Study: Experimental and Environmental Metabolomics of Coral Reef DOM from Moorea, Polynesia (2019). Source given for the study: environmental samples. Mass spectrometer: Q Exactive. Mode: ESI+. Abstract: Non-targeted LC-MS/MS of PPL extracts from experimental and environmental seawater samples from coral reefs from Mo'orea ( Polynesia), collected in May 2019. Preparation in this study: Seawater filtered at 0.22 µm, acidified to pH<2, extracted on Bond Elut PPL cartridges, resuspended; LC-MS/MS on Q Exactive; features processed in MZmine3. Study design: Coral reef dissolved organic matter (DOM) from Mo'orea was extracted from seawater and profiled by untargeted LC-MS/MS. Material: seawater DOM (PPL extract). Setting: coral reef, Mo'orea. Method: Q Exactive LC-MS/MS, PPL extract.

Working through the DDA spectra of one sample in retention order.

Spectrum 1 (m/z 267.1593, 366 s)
107.0856(27%) (C8H11+)
119.0856(18%) (C9H11+)
121.1013(21%) (C9H13+)
133.1013(17%) (C10H13+)
135.0806(13%) (C9H11O+)
147.0806(16%) (C10H11O+)
161.0962(16%) (C11H13O+)
165.0912(51%) (C10H13O2+)
175.1483(31%) (C13H19+ loss of C2H4O4)
177.1640(14%)
193.0861(13%) (C11H13O3+ loss of C4H10O)
203.1433(100%) (C14H19O+ loss of CH2O2 + H2O)
221.1536(39%) (C14H21O2+ loss of CH2O2)
231.1380(25%) (C15H19O2+ loss of 2 H2O)
249.1117(33%)
249.1482(58%) (C15H21O3+ loss of H2O)
250.1438(15%)
267.1587(29%) (C15H23O4+ precursor)
Call: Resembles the [M+H]+ spectrum of parthenolide (C=C1C(=O)OC2C1CCC(C)=CCCC1(C)OC21, m/z 249.1485); the precursor differs by +H2O. Ion formula C15H23O4+. Treat the relationship as a lead only.

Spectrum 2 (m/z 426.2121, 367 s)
89.0598(41%) (C4H9O2+)
99.0441(48%) (C5H7O2+)
133.0860(26%) (C6H13O3+)
285.1489(23%) (C18H21O3+)
299.1644(31%) (C19H23O3+)
317.1752(22%) (C19H25O4+)
327.1595(46%) (C20H23O4+ loss of CH9NO4)
331.1544(25%) (C19H23O5+ loss of C2H9NO3)
345.1329(23%) (C19H21O6+ loss of C2H11NO2)
345.1702(68%) (C20H25O5+ loss of CH7NO3)
355.1540(26%) (C21H23O5+ loss of H9NO3)
363.1433(30%) (C19H23O7+ loss of C2H9NO)
363.1811(35%) (C20H27O6+ loss of CH5NO2)
373.1649(70%) (C21H25O6+ loss of 2 H2O + NH3)
391.1367(36%)
391.1755(100%) (C21H27O7+ loss of H2O + NH3)
409.1472(27%)
409.1866(53%) (C21H29O8+ loss of NH3)
Call: Likely formula C21H28O8 ([M+NH4]+, ion C21H32NO8+). (p = 0.98)

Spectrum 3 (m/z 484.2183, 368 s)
99.0442(100%) (C5H7O2+)
107.0856(17%) (C8H11+)
123.0804(17%) (C8H11O+)
127.0755(36%) (C7H11O2+)
339.1593(18%) (C21H23O4+)
343.1540(20%) (C20H23O5+)
357.1704(23%) (C21H25O5+)
385.1641(31%) (C22H25O6+ loss of CH9NO4)
385.2033(24%)
389.1579(20%)
403.1734(36%)
413.1581(22%)
413.2031(22%)
421.1868(21%) (C22H29O8+ loss of CH5NO2)
431.1609(40%)
431.2112(28%)
449.1765(53%)
467.1901(23%)
Call: Likely formula C23H30O10 ([M+NH4]+, ion C23H34NO10+). (p = 0.94)

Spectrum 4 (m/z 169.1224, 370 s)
81.0701(9%) (C6H9+ loss of C4H8O2)
91.0543(12%) (C7H7+ loss of C3H10O2)
93.0699(100%) (C7H9+ loss of C3H8O2)
95.0491(4%)
105.0699(16%) (C8H9+ loss of C2H8O2)
107.0855(12%) (C8H11+ loss of C2H6O2)
109.0648(3%)
109.1012(6%) (C8H13+ loss of C2H4O2)
111.0805(18%) (C7H11O+ loss of C3H6O)
123.1168(8%) (C9H15+ loss of CH2O2)
133.1012(46%) (C10H13+ loss of 2 H2O)
151.1118(10%) (C10H15O+ loss of H2O)
Call: Likely formula C10H16O2 ([M+H]+, ion C10H17O2+). (p = 0.85)

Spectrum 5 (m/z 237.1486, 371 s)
93.0700(4%) (C7H9+)
99.0442(4%) (C5H7O2+)
107.0857(4%) (C8H11+)
109.0649(5%) (C7H9O+)
119.0857(4%) (C9H11+)
121.0649(6%) (C8H9O+)
131.0857(5%) (C10H11+)
133.1013(4%) (C10H13+)
135.0805(6%) (C9H11O+)
137.0598(6%) (C8H9O2+)
139.0755(4%) (C8H11O2+ loss of C6H10O)
159.1170(27%) (C12H15+ loss of C2H6O3)
163.0755(10%) (C10H11O2+ loss of C4H10O)
173.1327(4%) (C13H17+ loss of CH2O2 + H2O)
177.1275(10%) (C12H17O+ loss of C2H4O2)
181.0860(15%) (C10H13O3+ loss of C4H8)
219.1379(11%) (C14H19O2+ loss of H2O)
237.1487(100%) (C14H21O3+ precursor)
Call: Likely formula C14H20O3 ([M+H]+, ion C14H21O3+). (p = 0.90)

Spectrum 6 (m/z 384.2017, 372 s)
229.1227(18%)
243.1383(24%) (C16H19O2+)
257.1541(27%) (C17H21O2+)
285.1491(41%) (C18H21O3+ loss of CH9NO4)
289.1441(22%) (C17H21O4+ loss of C2H9NO3)
303.1234(22%) (C17H19O5+ loss of C2H11NO2)
303.1596(74%) (C18H23O4+ loss of CH7NO3)
307.1544(22%) (C17H23O5+ loss of C2H7NO2)
313.1441(24%) (C19H21O4+ loss of H9NO3)
321.1337(24%) (C17H21O6+ loss of C2H9NO)
321.1703(61%) (C18H25O5+ loss of CH5NO2)
331.1545(78%) (C19H23O5+ loss of 2 H2O + NH3)
331.1910(21%)
349.1279(35%)
349.1652(100%) (C19H25O6+ loss of H2O + NH3)
367.1382(33%)
367.1761(54%) (C19H27O7+ loss of NH3)
384.2053(18%) (C19H30NO7+ precursor)
Call: Likely formula C19H26O7 ([M+NH4]+, ion C19H30NO7+). (p = 0.97)

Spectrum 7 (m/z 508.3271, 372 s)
81.0701(5%) (C6H9+)
89.0598(4%)
93.0700(6%) (C7H9+)
95.0857(4%) (C7H11+)
107.0857(4%) (C8H11+)
109.0649(4%) (C7H9O+)
110.0966(56%) (C7H12N+)
129.0551(3%) (C6H9O3+)
133.1011(3%) (C10H13+)
416.3163(4%) (C26H42NO3+ loss of C2H4O4)
434.3270(10%) (C26H44NO4+ loss of C2H2O3)
455.2096(3%)
472.3065(15%) (C28H42NO5+ loss of 2 H2O)
473.1692(4%)
473.2208(4%)
490.3171(51%) (C28H44NO6+ loss of H2O)
491.1855(3%)
508.3276(100%) (C28H46NO7+ precursor)
Call: Composition C28H46NO7+; not identified further. (p = 1.00)

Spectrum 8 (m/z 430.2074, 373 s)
89.0599(65%) (C4H9O2+)
99.0442(100%) (C5H7O2+)
117.0548(24%) (C5H9O3+)
133.0860(33%) (C6H13O3+)
289.1438(25%) (C17H21O4+)
303.1594(24%) (C18H23O4+)
317.1383(25%) (C18H21O5+)
331.1541(47%) (C19H23O5+ loss of CH9NO4)
335.1494(36%) (C18H23O6+ loss of C2H9NO3)
349.1648(67%) (C19H25O6+ loss of CH7NO3)
353.1602(28%) (C18H25O7+ loss of C2H7NO2)
359.1489(30%) (C20H23O6+ loss of H9NO3)
359.1867(26%)
363.1437(24%) (C19H23O7+ loss of CH9NO2)
367.1769(37%)
377.1594(78%) (C20H25O7+ loss of 2 H2O + NH3)
377.1982(26%)
395.1701(93%) (C20H27O8+ loss of H2O + NH3)
Call: Likely formula C20H28O9 ([M+NH4]+, ion C20H32NO9+). (p = 0.97)

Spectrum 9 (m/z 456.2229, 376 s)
107.0857(31%) (C8H11+)
109.0649(27%) (C7H9O+)
311.1647(34%) (C20H23O3+)
315.1597(30%) (C19H23O4+)
329.1381(28%) (C19H21O5+)
329.1753(39%) (C20H25O4+)
339.1589(29%) (C21H23O4+)
343.1545(30%) (C20H23O5+)
357.1702(60%) (C21H25O5+ loss of CH9NO4)
361.1657(30%) (C20H25O6+ loss of C2H9NO3)
375.1806(74%) (C21H27O6+ loss of CH7NO3)
385.1646(43%) (C22H25O6+ loss of H9NO3)
393.1532(28%)
393.1922(38%) (C21H29O7+ loss of CH5NO2)
403.1758(90%) (C22H27O7+ loss of 2 H2O + NH3)
421.1440(32%)
421.1867(100%) (C22H29O8+ loss of H2O + NH3)
439.2082(31%)
Call: Likely formula C22H30O9 ([M+NH4]+, ion C22H34NO9+). (p = 0.96)

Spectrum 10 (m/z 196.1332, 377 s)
105.0700(3%)
107.0856(3%)
122.0965(3%)
133.0650(2%)
136.0756(2%)
150.0914(10%) (C9H12NO+ loss of C2H6O)
150.1277(3%)
164.1072(11%) (C10H14NO+ loss of CH4O)
178.1228(100%) (C11H16NO+ loss of H2O)
196.1333(86%) (C11H18NO2+ precursor)
Call: Composition C11H18NO2+; not identified further. (p = 1.00)

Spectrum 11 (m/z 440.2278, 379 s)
99.0441(35%) (C5H7O2+)
299.1649(24%) (C19H23O3+)
313.1436(25%) (C19H21O4+)
313.1805(29%) (C20H25O3+)
331.1543(26%) (C19H23O5+)
341.1382(24%) (C20H21O5+ loss of C2H13NO3)
341.1757(56%) (C21H25O4+ loss of CH9NO4)
359.1487(44%) (C20H23O6+ loss of C2H11NO2)
359.1865(60%) (C21H27O5+ loss of CH7NO3)
369.1699(34%) (C22H25O5+ loss of H9NO3)
377.1594(43%) (C20H25O7+ loss of C2H9NO)
377.1979(30%)
387.1422(39%)
387.1810(73%) (C22H27O6+ loss of 2 H2O + NH3)
405.1532(69%)
405.1920(100%) (C22H29O7+ loss of H2O + NH3)
423.1647(48%)
423.2055(38%)
Call: Likely formula C22H30O8 ([M+NH4]+, ion C22H34NO8+). (p = 0.91)

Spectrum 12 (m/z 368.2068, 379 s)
243.1384(10%) (C16H19O2+)
245.1541(10%) (C16H21O2+)
255.1383(10%) (C17H19O2+)
259.1328(10%) (C16H19O3+)
259.1692(11%) (C17H23O2+)
269.1534(17%) (C18H21O2+ loss of CH9NO4)
273.1484(13%) (C17H21O3+ loss of C2H9NO3)
287.1278(18%) (C17H19O4+ loss of C2H11NO2)
287.1640(38%) (C18H23O3+ loss of CH7NO3)
305.1379(22%) (C17H21O5+ loss of C2H9NO)
305.1745(19%) (C18H25O4+ loss of CH5NO2)
315.1228(12%)
315.1588(73%) (C19H23O4+ loss of 2 H2O + NH3)
333.1323(33%)
333.1695(100%) (C19H25O5+ loss of H2O + NH3)
351.1429(37%)
351.1805(46%) (C19H27O6+ loss of NH3)
368.2080(13%) (C19H30NO6+ precursor)
Call: Likely formula C19H26O6 ([M+NH4]+, ion C19H30NO6+). (p = 0.99)

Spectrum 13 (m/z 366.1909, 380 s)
171.1169(10%) (C13H15+)
173.0963(11%) (C12H13O+)
239.1433(10%) (C17H19O+)
243.1382(14%) (C16H19O2+)
257.1540(20%) (C17H21O2+)
267.1380(13%) (C18H19O2+ loss of CH9NO4)
285.1490(39%) (C18H21O3+ loss of CH7NO3)
289.1440(13%) (C17H21O4+ loss of C2H7NO2)
303.1594(45%) (C18H23O4+ loss of CH5NO2)
313.1437(34%) (C19H21O4+ loss of 2 H2O + NH3)
313.1803(14%)
331.1543(82%) (C19H23O5+ loss of H2O + NH3)
331.1907(20%)
348.1833(16%)
349.1279(14%)
349.1649(100%) (C19H25O6+ loss of NH3)
349.2013(13%)
366.1928(34%) (C19H28NO6+ precursor)
Call: Composition C19H28NO6+; not identified further. (p = 1.00)

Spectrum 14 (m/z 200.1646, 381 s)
79.0545(6%) (C6H7+)
81.0701(100%) (C6H9+)
83.0857(6%) (C6H11+)
85.0650(51%) (C5H9O+)
91.0543(10%) (C7H7+)
95.0856(96%) (C7H11+)
97.0649(8%) (C6H9O+)
99.0805(9%) (C6H11O+)
105.0700(15%) (C8H9+ loss of C3H13NO2)
107.0856(6%) (C8H11+ loss of C3H11NO2)
119.0857(15%) (C9H11+ loss of C2H11NO2)
121.1013(14%) (C9H13+ loss of C2H9NO2)
123.1169(17%) (C9H15+ loss of C2H7NO2)
137.1326(8%) (C10H17+ loss of CH5NO2)
147.1170(61%) (C11H15+ loss of 2 H2O + NH3)
165.1276(41%) (C11H17O+ loss of H2O + NH3)
183.1382(20%) (C11H19O2+ loss of NH3)
200.1648(9%) (C11H22NO2+ precursor)
Call: Composition C11H22NO2+; not identified further. (p = 0.96)

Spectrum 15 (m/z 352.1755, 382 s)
121.0648(10%) (C8H9O+)
235.1128(11%) (C17H15O+)
237.0913(68%) (C16H13O2+)
239.1432(9%) (C17H19O+)
253.1227(24%) (C17H17O2+ loss of CH9NO4)
257.1540(12%) (C17H21O2+ loss of CH5NO4)
263.1069(31%) (C18H15O2+ loss of H11NO4)
271.1333(11%) (C17H19O3+ loss of CH7NO3)
271.1694(9%)
281.1177(100%) (C18H17O3+ loss of H9NO3)
289.1439(14%) (C17H21O4+ loss of CH5NO2)
299.1283(58%) (C18H19O4+ loss of 2 H2O + NH3)
299.1646(29%)
317.1387(32%) (C18H21O5+ loss of H2O + NH3)
317.1754(46%)
335.1494(30%) (C18H23O6+ loss of NH3)
335.1866(11%)
352.1771(9%) (C18H26NO6+ precursor)
Call: Composition C18H26NO6+; not identified further. (p = 1.00)

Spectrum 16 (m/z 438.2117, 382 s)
145.1012(19%) (C11H13+)
171.1167(18%) (C13H15+)
269.1537(19%) (C18H21O2+)
297.1489(23%) (C19H21O3+)
311.1646(27%) (C20H23O3+)
315.1591(19%) (C19H23O4+)
329.1754(25%) (C20H25O4+)
339.1593(41%) (C21H23O4+ loss of CH9NO4)
339.1967(18%)
343.1548(20%) (C20H23O5+ loss of C2H9NO3)
357.1702(59%) (C21H25O5+ loss of CH7NO3)
367.1539(22%) (C22H23O5+ loss of H9NO3)
375.1813(39%) (C21H27O6+ loss of CH5NO2)
385.1646(63%) (C22H25O6+ loss of 2 H2O + NH3)
385.2036(24%)
403.1759(100%) (C22H27O7+ loss of H2O + NH3)
403.2147(19%)
421.1885(71%)
Call: Likely formula C22H28O8 ([M+NH4]+, ion C22H32NO8+). (p = 0.98)

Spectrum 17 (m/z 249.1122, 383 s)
95.0493(2%)
105.0700(2%)
107.0856(3%)
115.0754(4%)
119.0856(3%)
129.0700(100%) (C10H9+)
145.1013(3%)
147.0806(3%)
157.1014(41%) (C12H13+ loss of C2H4O4)
161.0962(3%)
175.0755(9%) (C11H11O2+ loss of C3H6O2)
185.0963(17%) (C13H13O+ loss of CH2O2 + H2O)
189.0911(3%)
189.1274(3%)
203.1068(22%) (C13H15O2+ loss of CH2O2)
231.0994(4%)
231.1373(5%)
249.1125(4%) (C14H17O4+ precursor)
Call: Composition C14H17O4+; not identified further. (p = 1.00)

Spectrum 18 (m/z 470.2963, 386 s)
81.0701(28%) (C6H9+)
87.0442(23%) (C4H7O2+)
89.0598(100%) (C4H9O2+)
99.0442(86%) (C5H7O2+)
99.0805(38%) (C6H11O+)
133.0860(86%) (C6H13O3+)
143.1067(15%) (C8H15O2+)
215.1282(11%) (C11H19O4+)
259.1544(24%)
303.1810(35%)
347.2093(10%)
371.1864(11%)
389.1591(11%)
389.1977(10%)
417.1954(17%)
435.1617(12%)
435.2133(16%)
453.2677(15%)
Call: Likely formula C21H40O10 ([M+NH4]+, ion C21H44NO10+). (p = 0.91)

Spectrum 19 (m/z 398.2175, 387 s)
271.1693(26%) (C18H23O2+)
285.1488(24%) (C18H21O3+)
289.1438(29%) (C17H21O4+)
299.1644(51%) (C19H23O3+ loss of CH9NO4)
303.1230(24%) (C17H19O5+ loss of C3H13NO2)
303.1594(25%) (C18H23O4+ loss of C2H9NO3)
317.1384(46%) (C18H21O5+ loss of C2H11NO2)
317.1751(58%) (C19H25O4+ loss of CH7NO3)
321.1699(28%) (C18H25O5+ loss of C2H7NO2)
327.1593(39%) (C20H23O4+ loss of H9NO3)
335.1490(48%) (C18H23O6+ loss of C2H9NO)
335.1861(28%) (C19H27O5+ loss of CH5NO2)
345.1325(32%)
345.1701(84%) (C20H25O5+ loss of 2 H2O + NH3)
363.1431(85%)
363.1809(100%) (C20H27O6+ loss of H2O + NH3)
381.1534(57%)
381.1920(51%) (C20H29O7+ loss of NH3)
Call: Likely formula C20H28O7 ([M+NH4]+, ion C20H32NO7+). (p = 0.98)

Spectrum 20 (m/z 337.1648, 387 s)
107.0856(39%) (C8H11+)
121.1013(37%) (C9H13+)
133.1014(36%) (C10H13+)
145.1013(40%) (C11H13+)
157.1012(40%) (C12H13+)
159.1171(42%) (C12H15+)
171.1170(48%) (C13H15+)
185.1326(38%) (C14H17+)
231.1379(46%) (C15H19O2+)
245.1539(45%) (C16H21O2+ loss of C2H4O4)
255.1380(50%) (C17H19O2+ loss of CH6O4)
273.1488(81%) (C17H21O3+ loss of CH2O2 + H2O)
291.1596(50%) (C17H23O4+ loss of CH2O2)
301.1437(65%) (C18H21O4+ loss of 2 H2O)
301.1798(43%)
319.1544(100%) (C18H23O5+ loss of H2O)
319.1911(44%)
337.1650(88%) (C18H25O6+ precursor)
Call: Composition C18H25O6+; not identified further. (p = 1.00)

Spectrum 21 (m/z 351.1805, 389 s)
107.0857(47%) (C8H11+)
109.0650(43%) (C7H9O+)
119.0856(44%) (C9H11+)
133.1012(42%) (C10H13+)
145.1014(56%) (C11H13+)
157.1013(49%) (C12H13+)
159.1170(52%) (C12H15+)
171.1169(54%) (C13H15+)
227.1429(43%) (C16H19O+)
259.1335(41%) (C16H19O3+ loss of C3H8O3)
269.1537(54%) (C18H21O2+ loss of CH6O4)
287.1287(41%) (C17H19O4+ loss of C2H8O2)
287.1645(87%) (C18H23O3+ loss of CH2O2 + H2O)
305.1753(47%) (C18H25O4+ loss of CH2O2)
315.1594(78%) (C19H23O4+ loss of 2 H2O)
333.1332(44%)
333.1700(100%) (C19H25O5+ loss of H2O)
351.1810(83%) (C19H27O6+ precursor)
Call: Composition C19H27O6+; not identified further. (p = 1.00)

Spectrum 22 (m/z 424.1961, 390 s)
99.0442(23%) (C5H7O2+)
269.1538(20%) (C18H21O2+)
283.1331(21%) (C18H19O3+)
297.1488(28%) (C19H21O3+)
315.1594(27%) (C19H23O4+)
325.1436(30%) (C20H21O4+ loss of CH9NO4)
325.1807(30%)
343.1541(57%) (C20H23O5+ loss of CH7NO3)
343.1911(34%)
353.1752(20%)
361.1647(54%) (C20H25O6+ loss of CH5NO2)
371.1480(47%)
371.1863(50%)
389.1592(100%) (C21H25O7+ loss of H2O + NH3)
389.1978(60%)
407.1702(77%) (C21H27O8+ loss of NH3)
407.2086(22%)
424.1935(20%) (C21H30NO8+ precursor)
Call: Likely formula C21H26O8 ([M+NH4]+, ion C21H30NO8+). (p = 0.92)

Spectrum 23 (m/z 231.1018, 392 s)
121.1013(3%)
128.0470(3%)
128.0619(2%)
129.0700(9%) (C10H9+)
131.0857(2%)
141.0700(29%) (C11H9+ loss of C3H6O3)
143.0857(46%) (C11H11+ loss of C3H4O3)
145.1015(1%)
149.0963(2%)
157.1013(15%) (C12H13+ loss of C2H2O3)
167.0857(60%) (C13H11+ loss of CH2O2 + H2O)
169.1012(2%)
171.1167(2%)
185.0962(53%) (C13H13O+ loss of CH2O2)
203.1066(6%) (C13H15O2+ loss of CO)
213.0905(4%) (C14H13O2+ loss of H2O)
213.1272(2%)
231.1017(100%) (C14H15O3+ precursor)
Call: Composition C14H15O3+; not identified further. (p = 1.00)

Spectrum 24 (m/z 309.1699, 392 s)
95.0493(47%) (C6H7O+)
101.0598(44%)
107.0856(30%) (C8H11+)
119.0857(40%) (C9H11+)
133.1013(33%) (C10H13+)
135.0806(52%) (C9H11O+)
145.1014(56%) (C11H13+)
157.1013(31%) (C12H13+)
159.1172(36%) (C12H15+)
161.0964(36%) (C11H13O+)
171.1170(30%) (C13H15+)
185.1325(36%) (C14H17+)
227.1434(40%) (C16H19O+ loss of CH6O4)
231.1022(30%)
245.1535(58%) (C16H21O2+ loss of CH2O2 + H2O)
273.1482(59%) (C17H21O3+ loss of 2 H2O)
291.1591(58%) (C17H23O4+ loss of H2O)
309.1698(100%) (C17H25O5+ precursor)
Call: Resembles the [M+H]+ spectrum of Verrucarol (CC1=CC2OC3CC(O)C(C)(C2(CO)CC1)C31CO1, m/z 267.1591); the precursor differs by +C2H2O. Formula C17H24O5, [M+H]+. The formula is firmer than the structure.

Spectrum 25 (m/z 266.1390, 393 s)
87.0442(5%) (C4H7O2+)
129.0699(5%) (C10H9+)
141.0700(9%) (C11H9+)
143.0857(37%) (C11H11+)
157.1014(7%) (C12H13+)
167.0857(30%) (C13H11+ loss of CH9NO4)
185.0963(82%) (C13H13O+ loss of CH7NO3)
203.1068(95%) (C13H15O2+ loss of CH5NO2)
213.0913(4%) (C14H13O2+ loss of 2 H2O + NH3)
231.1019(100%) (C14H15O3+ loss of H2O + NH3)
231.1394(3%)
248.1322(3%)
248.1633(4%)
249.1124(54%) (C14H17O4+ loss of NH3)
249.1484(3%)
266.1424(6%)
Call: Likely formula C14H16O4 ([M+NH4]+, ion C14H20NO4+). (p = 0.95)

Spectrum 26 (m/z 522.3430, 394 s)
81.0700(3%) (C6H9+)
93.0700(7%) (C7H9+)
95.0491(3%) (C6H7O+)
95.0856(4%) (C7H11+)
107.0856(4%) (C8H11+)
109.0649(4%) (C7H9O+)
110.0966(55%) (C7H12N+)
119.0860(4%) (C9H11+)
121.1014(3%) (C9H13+)
133.1014(4%) (C10H13+)
151.0756(3%) (C9H11O2+)
448.3424(8%) (C27H46NO4+ loss of C2H2O3)
469.1859(3%)
486.3225(9%) (C29H44NO5+ loss of 2 H2O)
487.1867(6%)
504.3329(39%) (C29H46NO6+ loss of H2O)
505.1978(3%)
522.3437(100%) (C29H48NO7+ precursor)
Call: Composition C29H48NO7+; not identified further. (p = 1.00)

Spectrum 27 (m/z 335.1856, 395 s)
107.0856(36%) (C8H11+)
119.0856(31%) (C9H11+)
133.1013(30%) (C10H13+)
145.1013(39%) (C11H13+)
147.1169(30%) (C11H15+)
159.1169(29%) (C12H15+)
171.1169(36%) (C13H15+)
173.1326(31%) (C13H17+)
229.1228(30%) (C15H17O2+)
243.1381(38%) (C16H19O2+ loss of C3H8O3)
271.1334(37%) (C17H19O3+ loss of C2H8O2)
271.1695(47%) (C18H23O2+ loss of CH2O2 + H2O)
289.1440(33%) (C17H21O4+ loss of C2H6O)
289.1802(29%) (C18H25O3+ loss of CH2O2)
299.1644(53%) (C19H23O3+ loss of 2 H2O)
317.1388(50%)
317.1754(79%) (C19H25O4+ loss of H2O)
335.1862(100%) (C19H27O5+ precursor)
Call: Composition C19H27O5+; not identified further. (p = 1.00)

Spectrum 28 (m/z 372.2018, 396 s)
107.0857(19%) (C8H11+)
121.1012(19%) (C9H13+)
231.1379(25%) (C15H19O2+)
245.1538(26%) (C16H21O2+)
259.1333(24%) (C16H19O3+)
273.1488(40%) (C17H21O3+ loss of CH9NO4)
277.1436(26%) (C16H21O4+ loss of C2H9NO3)
291.1236(22%) (C16H19O5+ loss of C2H11NO2)
291.1594(60%) (C17H23O4+ loss of CH7NO3)
295.1542(31%) (C16H23O5+ loss of C2H7NO2)
301.1438(20%) (C18H21O4+ loss of H9NO3)
309.1336(21%) (C16H21O6+ loss of C2H9NO)
309.1697(38%) (C17H25O5+ loss of CH5NO2)
319.1542(65%) (C18H23O5+ loss of 2 H2O + NH3)
323.1496(22%) (C17H23O6+ loss of CH7NO)
337.1280(32%)
337.1650(100%) (C18H25O6+ loss of H2O + NH3)
355.1750(43%) (C18H27O7+ loss of NH3)
Call: Likely formula C18H26O7 ([M+NH4]+, ion C18H30NO7+). (p = 0.95)

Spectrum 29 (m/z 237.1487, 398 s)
93.0700(5%) (C7H9+)
109.0650(5%) (C7H9O+)
119.0856(5%) (C9H11+)
121.0649(5%) (C8H9O+)
131.0857(5%) (C10H11+)
133.1013(4%) (C10H13+)
135.0805(6%) (C9H11O+)
137.0599(5%) (C8H9O2+)
137.0962(5%)
159.1170(25%) (C12H15+ loss of C2H6O3)
163.0755(8%) (C10H11O2+ loss of C4H10O)
173.1327(5%) (C13H17+ loss of CH2O2 + H2O)
177.1275(10%) (C12H17O+ loss of C2H4O2)
179.1068(7%) (C11H15O2+ loss of C3H6O)
181.0860(12%)
191.1066(4%) (C12H15O2+ loss of C2H6O)
219.1381(14%) (C14H19O2+ loss of H2O)
237.1487(100%) (C14H21O3+ precursor)
Call: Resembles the [M+H]+ spectrum of parthenolide (C=C1C(=O)OC2C1CCC(C)=CCCC1(C)OC21, m/z 249.1485); the precursor differs by -C. That gives C14H20O3 ([M+H]+). The scaffold is a hypothesis.
